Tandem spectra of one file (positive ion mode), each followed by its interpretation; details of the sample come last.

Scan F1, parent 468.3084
104.1064 : 4; 184.0723 : 40 "C9H12O4+•"; 274.2742 : 11 "C16H36NO2+"; 281.1025 : 3; 281.1688 : 3; 281.2008 : 2; 283.1732 : 4; 285.2439 : 3; 313.2401 : 7; 363.2575 : 2; 372.3118 : 65 "C21H42NO4+ (CH5O3P lost)"; 391.2404 : 4; 422.2452 : 7; 422.2702 : 2; 422.3291 : 100; 427.0309 : 3; 450.2971 : 4 "C22H45NO6P+ (H2O lost)"; 451.3578 : 3; 468.3082 : 99 "C22H47NO7P+ precursor"
Assignment: [M+H]+ of LPC 14:0, C22H46NO7P (rule-based lipid annotation). Branching and the place of the chain on the backbone are not determined. Elutes at 1.1 min.

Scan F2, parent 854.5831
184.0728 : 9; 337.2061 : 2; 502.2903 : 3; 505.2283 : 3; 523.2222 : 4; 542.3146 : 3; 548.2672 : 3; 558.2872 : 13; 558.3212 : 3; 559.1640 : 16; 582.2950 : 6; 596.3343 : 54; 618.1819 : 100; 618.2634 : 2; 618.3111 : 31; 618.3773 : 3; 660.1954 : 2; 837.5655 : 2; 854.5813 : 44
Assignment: No annotation. Elutes at 1.3 min.

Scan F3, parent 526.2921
385.2746 : 100 "C25H37O3+"; 426.3483 : 10; 430.3551 : 2; 430.3977 : 2; 508.2799 : 3; 526.2939 : 63 "C27H45NO7P+ precursor"
Assignment: [M+H]+ of LPE 22:6, C27H44NO7P (rule-based lipid annotation). Double-bond position and branching are not determined. Elutes at 1.3 min.

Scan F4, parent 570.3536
184.0732 : 81 "C5H15NO4P+"; 371.2279 : 2; 385.2747 : 4 "C25H37O3+"; 413.2667 : 11 "C19H42O7P+"; 526.2949 : 4 "C27H45NO7P+ (C3H8 lost)"; 550.3298 : 3; 552.3457 : 4 "C30H51NO6P+ (H2O lost)"; 554.2867 : 8; 568.3400 : 62; 570.3550 : 100 "C30H53NO7P+ precursor"
Assignment: Tentative composition C30H53NO7P+. Likely class: Glycerophospholipids. (p = 0.80). Elutes at 1.3 min.

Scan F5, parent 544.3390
104.1070 : 1; 184.0734 : 46 "C5H15NO4P+"; 464.3187 : 2; 482.3244 : 15; 526.3290 : 6 "C28H49NO6P+ (H2O lost)"; 544.3398 : 100 "C28H51NO7P+ precursor"
Assignment: Lipid: LPC 20:4 (C28H50NO7P, [M+H]+). Elutes at 1.4 min.

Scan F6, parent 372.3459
69.0716 : 4; 81.0718 : 4; 83.0861 : 4; 97.1013 : 4; 147.1168 : 4 "C11H15+"; 149.1341 : 3; 161.1329 : 4; 175.1476 : 4; 179.1437 : 4; 193.1583 : 3; 195.0364 : 8; 196.0390 : 7; 212.2368 : 8 "C14H30N+"; 301.2915 : 10; 309.3146 : 4 "C21H41O+ (CH5NO2 lost)"; 319.3001 : 24 "C22H39O+ (2 H2O + NH3 lost)"; 332.3306 : 81; 336.3248 : 24 "C22H42NO+ (2 H2O lost)"; 337.3087 : 28 "C22H41O2+ (H2O + NH3 lost)"; 354.3371 : 100 "C22H44NO2+ (H2O lost)"; 355.3210 : 18 "C22H43O3+ (NH3 lost)"; 372.3474 : 77 "C22H46NO3+ precursor"
Assignment: Composition C22H46NO3+; not identified further. (p = 0.97). Elutes at 1.4 min.

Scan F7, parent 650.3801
184.0731 : 100 "C5H15NO4P+"; 364.2577 : 3; 437.2925 : 2; 459.2507 : 5 "C23H40O7P+"; 485.3449 : 6; 489.2267 : 2; 496.3385 : 6 "C24H51NO7P+"; 502.3704 : 5 "C34H48NO2+"; 518.3229 : 16 "C26H49NO7P+"; 520.3416 : 2; 530.3763 : 4 "C32H53NO3P+"; 535.2469 : 3; 547.2786 : 8; 547.3585 : 16 "C32H52O5P+"; 547.4008 : 15; 555.1473 : 3; 578.3384 : 37 "C35H49NO4P+ (H8O4 lost)"; 578.3882 : 2; 632.3887 : 3; 648.3448 : 5
Assignment: Formula only (level 4): ion C35H57NO8P+; adduct uncertain. Elutes at 1.5 min.

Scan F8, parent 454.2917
149.0212 : 3; 177.1111 : 5; 195.0343 : 32; 195.1224 : 19; 252.9649 : 3; 256.9628 : 3; 257.2450 : 4; 274.9786 : 4; 313.2736 : 100 "C19H37O3+"; 319.2873 : 24; 329.0136 : 10; 336.3218 : 6; 338.9649 : 6; 363.3106 : 89; 363.3393 : 3; 371.0525 : 36; 380.3346 : 25; 454.2947 : 26 "C21H45NO7P+ precursor"
Assignment: [M+H]+ of LPE 16:0, C21H44NO7P (rule-based lipid annotation). Elutes at 1.6 min.

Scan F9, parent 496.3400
86.0984 : 3; 104.1081 : 14 "C5H14NO+"; 125.0009 : 2; 166.0629 : 2; 184.0734 : 63 "C5H15NO4P+"; 258.1107 : 3 "C8H21NO6P+"; 313.2746 : 7 "C19H37O3+"; 419.2551 : 3 "C21H40O6P+ (C3H11NO lost)"; 444.3681 : 2; 478.3290 : 40 "C24H49NO6P+ (H2O lost)"; 494.7766 : 4; 496.3391 : 100 "C24H51NO7P+ precursor"
Assignment: Fragments are those of a lysophosphatidylcholine. Mass fits LPC 16:0, C24H50NO7P, as [M+H]+. The spectrum gives chain length, not branching or attachment site. Elutes at 1.7 min.

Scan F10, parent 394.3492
57.0731 : 2; 89.0613 : 2; 177.1118 : 2; 195.1224 : 18 "C8H19O5+"; 232.9826 : 2; 250.9941 : 2; 269.0048 : 2; 293.0038 : 3; 311.0148 : 4; 377.3265 : 100 "C21H45O5+ (NH3 lost)"; 394.3524 : 19 "C21H48NO5+ precursor"
Assignment: Likely formula C21H44O5 ([M+NH4]+, ion C21H48NO5+). Likely class: Organooxygen compounds. (p = 0.94). Elutes at 1.8 min.
Ranked candidates for C21H44O5 [M+NH4]+: 2-[2-[2-(2-tridecoxyethoxy)ethoxy]ethoxy]ethanol, CCCCCCCCCCCCCOCCOCCOCCOCCO (46%); 2-[2-[2-[2-(11-methyldodecoxy)ethoxy]ethoxy]ethoxy]ethanol, CC(C)CCCCCCCCCCOCCOCCOCCOCCO (8%); other (46%)

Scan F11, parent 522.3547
86.0979 : 1; 104.1081 : 4 "C5H14NO+"; 184.0737 : 26 "C5H15NO4P+"; 258.1105 : 1; 339.2907 : 1 "C21H39O3+"; 377.3277 : 1; 445.2724 : 1; 504.3456 : 11 "C26H51NO6P+ (H2O lost)"; 520.7094 : 1; 522.3553 : 100 "C26H53NO7P+ precursor"
Assignment: Level 3: LPC 18:1 | C26H52NO7P | [M+H]+. Elutes at 1.8 min.

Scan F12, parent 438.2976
155.0100 : 2 "C3H8O5P+"; 198.0517 : 1; 239.1494 : 2; 266.2844 : 39 "C18H36N+"; 284.2947 : 18 "C18H38NO+"; 364.2614 : 4 "C18H39NO4P+ (C3H6O2 lost)"; 395.2581 : 1; 420.2848 : 17; 421.3498 : 2; 438.2985 : 100 "C21H45NO6P+ precursor"
Assignment: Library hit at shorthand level: LPE O-16:1 | C21H44NO6P | [M+H]+. Elutes at 2.0 min.

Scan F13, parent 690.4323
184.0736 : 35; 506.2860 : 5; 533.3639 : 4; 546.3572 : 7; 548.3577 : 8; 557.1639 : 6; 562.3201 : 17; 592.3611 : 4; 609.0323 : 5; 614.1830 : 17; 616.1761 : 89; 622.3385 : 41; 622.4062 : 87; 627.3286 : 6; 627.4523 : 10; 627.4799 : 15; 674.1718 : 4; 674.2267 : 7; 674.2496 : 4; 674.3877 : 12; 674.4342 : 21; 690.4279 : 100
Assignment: Unassigned. Elutes at 2.5 min.

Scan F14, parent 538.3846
104.1078 : 1 "C5H14NO+"; 184.0729 : 21 "C5H15NO4P+"; 355.3259 : 1; 376.3199 : 11 "C24H42NO2+"; 461.3050 : 1; 520.3750 : 8 "C27H55NO6P+ (H2O lost)"; 536.6884 : 1; 538.3858 : 100 "C27H57NO7P+ precursor"
Assignment: Fragments are those of a lysophosphatidylcholine. Mass fits LPC 19:0, C27H56NO7P, as [M+H]+. The spectrum gives chain length, not branching or attachment site. Elutes at 2.7 min.

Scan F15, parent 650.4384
184.0729 : 37 "C5H15NO4P+"; 524.3715 : 2 "C26H55NO7P+"; 538.3852 : 9 "C27H57NO7P+"; 590.2718 : 1; 632.4031 : 1; 648.1562 : 1; 648.3062 : 1; 648.3435 : 1; 648.4240 : 34; 650.4374 : 100 "C33H65NO9P+ precursor"
Assignment: Composition C33H65NO9P+; not identified further. Likely class: Glycerophospholipids. (p = 0.96). Elutes at 2.8 min.

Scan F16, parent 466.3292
155.0102 : 1; 294.3157 : 32 "C20H40N+"; 312.3262 : 14 "C20H42NO+"; 392.2924 : 3 "C20H43NO4P+ (C3H6O2 lost)"; 423.2871 : 1; 448.3190 : 13 "C23H47NO5P+ (H2O lost)"; 449.3834 : 1; 466.3287 : 100 "C23H49NO6P+ precursor"
Assignment: Likely formula C23H48NO6P ([M+H]+, ion C23H49NO6P+). Likely class: Glycerophospholipids. (p = 0.98). Elutes at 3.0 min.

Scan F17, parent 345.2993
57.0735 : 5; 71.0875 : 4; 83.0861 : 2; 85.1033 : 3; 95.0866 : 3; 97.1026 : 2; 109.1018 : 2; 253.2530 : 20 "C17H33O+ (C3H8O3 lost)"; 271.2629 : 5 "C17H35O2+ (C3H6O2 lost)"; 283.2643 : 2; 327.2901 : 100 "C20H39O3+ (H2O lost)"; 345.3012 : 11 "C20H41O4+ precursor"
Assignment: Composition C20H41O4+; not identified further. Likely class: Glycerolipids. (p = 1.00). Elutes at 3.2 min.

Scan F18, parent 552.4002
104.1067 : 2 "C5H14NO+"; 184.0728 : 23 "C5H15NO4P+"; 195.0359 : 1; 236.1611 : 1; 250.1755 : 1; 327.2245 : 1; 328.2264 : 1; 362.3025 : 1; 369.3375 : 1 "C23H45O3+"; 371.0518 : 1; 408.3200 : 1; 444.2664 : 2; 444.3797 : 14; 534.3930 : 7 "C28H57NO6P+ (H2O lost)"; 550.6682 : 1; 552.4020 : 100 "C28H59NO7P+ precursor"
Assignment: Fragments are those of a lysophosphatidylcholine. Mass fits LPC 20:0, C28H58NO7P, as [M+H]+. The spectrum gives chain length, not branching or attachment site. Elutes at 3.3 min.

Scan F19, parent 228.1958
55.0577 : 12; 67.0573 : 14; 69.0719 : 4; 81.0715 : 7; 83.0868 : 6; 95.0866 : 13 "C7H11+"; 97.1026 : 4; 109.1007 : 9 "C8H13+"; 133.1013 : 9 "C10H13+ (C3H13NO2 lost)"; 147.1170 : 12 "C11H15+ (C2H11NO2 lost)"; 149.1337 : 4; 151.1130 : 4; 151.1476 : 8 "C11H19+ (C2H7NO2 lost)"; 169.9660 : 4; 175.1478 : 52 "C13H19+ (2 H2O + NH3 lost)"; 193.1219 : 5; 193.1584 : 33 "C13H21O+ (H2O + NH3 lost)"; 205.0028 : 4; 205.9904 : 11; 210.1881 : 3; 211.1690 : 28 "C13H23O2+ (NH3 lost)"; 228.1959 : 100 "C13H26NO2+ precursor"
Assignment: Composition C13H26NO2+; not identified further. (p = 1.00). Elutes at 3.4 min.

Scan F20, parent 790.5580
184.0732 : 21 "C5H15NO4P+"; 714.4681 : 12; 772.5485 : 22 "C42H79NO9P+ (H2O lost)"; 788.0588 : 1; 790.5591 : 100 "C42H81NO10P+ precursor"
Assignment: Composition C42H81NO10P+; not identified further. Likely class: Glycerophospholipids. (p = 0.93). Elutes at 3.4 min.

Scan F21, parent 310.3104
55.0573 : 2; 57.0730 : 2; 69.0717 : 3; 71.0875 : 1; 81.0715 : 1; 83.0867 : 3; 95.0862 : 2 "C7H11+"; 97.1017 : 3 "C7H13+"; 109.1012 : 1 "C8H13+"; 111.1171 : 1 "C8H15+"; 114.0915 : 1 "C6H12NO+"; 135.1164 : 3 "C10H15+"; 142.1216 : 1; 149.1314 : 3; 163.1475 : 2 "C12H19+"; 177.1636 : 1; 191.1784 : 1; 212.1998 : 1; 268.2986 : 1; 275.2734 : 11 "C20H35+ (H2O + NH3 lost)"; 293.2835 : 16 "C20H37O+ (NH3 lost)"; 310.3105 : 100 "C20H40NO+ precursor"
Assignment: Composition C20H40NO+; not identified further. (p = 0.98). Elutes at 3.6 min.

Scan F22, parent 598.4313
379.3580 : 3; 405.3728 : 100 "C27H49O2+"; 421.3683 : 4; 429.3739 : 5 "C29H49O2+"; 447.3830 : 3; 449.3646 : 2; 470.3723 : 4; 471.3831 : 2; 494.3603 : 6; 512.3931 : 4 "C29H54NO6+ (C4H6O2 lost)"; 545.3818 : 13 "C33H53O6+ (2 H2O + NH3 lost)"; 581.4065 : 7 "C33H57O8+ (NH3 lost)"; 598.4303 : 17 "C33H60NO8+ precursor"
Assignment: Likely formula C33H56O8 ([M+NH4]+, ion C33H60NO8+). (p = 0.94). Elutes at 3.8 min.
Ranked candidates for C33H56O8 [M+NH4]+: CCCCCCCCCCCCCCCCCCCCCc1cc(O)cc(OC2OC(C(=O)O)C(O)C(O)C2O)c1 (in silico) (21%); other (79%)

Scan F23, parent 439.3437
57.0730 : 3; 69.0714 : 3; 71.0874 : 3; 149.1324 : 4 "C11H17+"; 161.1325 : 4 "C12H17+"; 163.1482 : 2 "C12H19+"; 175.1483 : 4 "C13H19+"; 189.1627 : 3; 239.1503 : 4; 275.2737 : 2; 315.3054 : 29 "C23H39+"; 317.3196 : 7 "C23H41+"; 333.3157 : 58 "C23H41O+"; 335.3321 : 8 "C23H43O+"; 343.2988 : 4 "C24H39O+ (C2H8O4 lost)"; 351.3270 : 61 "C23H43O2+ (C3H4O3 lost)"; 361.3102 : 23 "C24H41O2+ (C2H6O3 lost)"; 377.3433 : 7 "C25H45O2+ (CH2O3 lost)"; 379.3208 : 12 "C24H43O3+ (C2H4O2 lost)"; 395.3520 : 21 "C25H47O3+ (CO2 lost)"; 421.3302 : 10 "C26H45O4+ (H2O lost)"; 439.3432 : 100 "C26H47O5+ precursor"
Assignment: Likely formula C26H46O5 ([M+H]+, ion C26H47O5+). (p = 0.91). Elutes at 4.0 min.
Ranked candidates for C26H46O5 [M+H]+: CCCCCCCCCCCCCCCCCC=C1CC(CO)(COC(C)=O)OC1=O (46%); other (54%)

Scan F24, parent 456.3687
57.0742 : 3; 147.1161 : 4; 149.1329 : 5 "C11H17+"; 151.0747 : 3; 161.1328 : 3; 163.1478 : 3; 175.1484 : 3; 177.1624 : 3; 189.1656 : 3; 315.3040 : 21 "C23H39+"; 317.3188 : 7; 333.3153 : 50 "C23H41O+"; 335.3312 : 8 "C23H43O+"; 351.3264 : 61 "C23H43O2+"; 361.3133 : 19; 377.3447 : 4; 379.3250 : 10; 395.3518 : 9 "C25H47O3+ (CH3NO2 lost)"; 415.2688 : 4; 421.3315 : 7 "C26H45O4+ (H2O + NH3 lost)"; 439.3417 : 100 "C26H47O5+ (NH3 lost)"; 456.3670 : 38 "C26H50NO5+ precursor"
Assignment: Likely formula C26H46O5 ([M+NH4]+, ion C26H50NO5+). (p = 0.98). Elutes at 4.0 min.
Ranked candidates for C26H46O5 [M+NH4]+: CCCCCCCCCCCCCCCCCC=C1CC(CO)(COC(C)=O)OC1=O (46%); other (54%)

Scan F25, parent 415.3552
81.0712 : 3; 141.0899 : 3; 147.1168 : 4 "C11H15+"; 149.1321 : 9 "C11H17+"; 159.1158 : 4; 161.1316 : 5; 163.1479 : 6 "C12H19+"; 173.1319 : 3 "C13H17+"; 175.1472 : 4; 177.1637 : 3 "C13H21+"; 187.1470 : 4; 189.1637 : 3 "C14H21+"; 191.1797 : 3 "C14H23+"; 201.1633 : 3 "C15H21+"; 205.1951 : 3 "C15H25+"; 215.1803 : 3 "C16H23+"; 229.1962 : 4 "C17H25+"; 287.2740 : 5 "C21H35+"; 339.3036 : 4 "C25H39+ (C3H8O2 lost)"; 379.3367 : 6 "C28H43+ (2 H2O lost)"; 397.3469 : 26 "C28H45O+ (H2O lost)"; 415.3571 : 100 "C28H47O2+ precursor"
Assignment: Composition C28H47O2+; not identified further. (p = 0.99). Elutes at 4.3 min.

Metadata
Organism or sample type: Rattus norvegicus
Preparation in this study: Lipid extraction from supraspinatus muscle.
This injection: health: rotator cuff tear; material: supraspinatus muscle; setting: left shoulder; time: 60 days after surgery
Project: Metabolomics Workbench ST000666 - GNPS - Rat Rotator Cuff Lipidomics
Keywords: Metabolomics Workbench, ST000666, MS analysis
